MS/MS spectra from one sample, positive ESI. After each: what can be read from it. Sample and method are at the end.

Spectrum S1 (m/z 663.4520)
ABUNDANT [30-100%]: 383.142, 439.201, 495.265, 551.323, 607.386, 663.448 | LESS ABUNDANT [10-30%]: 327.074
[M+H]+ of Tris(2,4-di-tert-butylphenyl)phosphate (C42H63O4P); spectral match. CC(C)(C)c1ccc(OP(=O)(Oc2ccc(C(C)(C)C)cc2C(C)(C)C)Oc2ccc(C(C)(C)C)cc2C(C)(C)C)c(C(C)(C)C)c1. (Organic phosphoric acids and derivatives). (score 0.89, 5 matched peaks). Retention 37.1 min.
Annotated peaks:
- 663.448: C42H64O4P+ (precursor)
- 495.265: C30H40O4P+
- 439.201: C26H32O4P+
- 383.142: C22H24O4P+

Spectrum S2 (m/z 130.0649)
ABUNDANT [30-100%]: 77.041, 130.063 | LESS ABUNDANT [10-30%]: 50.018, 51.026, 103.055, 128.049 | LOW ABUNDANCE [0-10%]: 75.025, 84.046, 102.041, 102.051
[M+H]+, C9H7N, c1cnc2ccccc2c1, Quinoline [level 2]. Compound class: Organoheterocyclic compounds / Quinolines and derivatives. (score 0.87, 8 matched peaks). Retention 36.6 min.
Annotated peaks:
- 103.055: C8H7+ (loss of HCN)

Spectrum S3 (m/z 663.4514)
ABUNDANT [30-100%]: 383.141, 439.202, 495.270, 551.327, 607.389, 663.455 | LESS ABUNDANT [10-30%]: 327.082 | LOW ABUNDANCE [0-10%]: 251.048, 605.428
Putatively Tris(2,4-di-tert-butylphenyl)phosphate (C42H63O4P, [M+H]+): c1cc(OP(=O)(Oc2ccc(C(C)(C)C)cc2C(C)(C)C)Oc2ccc(C(C)(C)C)cc2C(C)(C)C)c(C(C)(C)C)cc1C(C)(C)C. Belongs to Organic acids and derivatives / Organic phosphoric acids and derivatives. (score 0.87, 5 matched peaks). Retention 37.1 min.
Annotated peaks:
- 663.455: C42H64O4P+ (precursor)
- 607.389: C38H56O4P+ (loss of C4H8)
- 551.327: C34H48O4P+
- 495.270: C30H40O4P+
- 439.202: C26H32O4P+
- 383.141: C22H24O4P+

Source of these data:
Source given for the study: vinegar
Mass spectrometer: Agilent 5977B,  TripleTOF5600
Material: commercial vinegar
Data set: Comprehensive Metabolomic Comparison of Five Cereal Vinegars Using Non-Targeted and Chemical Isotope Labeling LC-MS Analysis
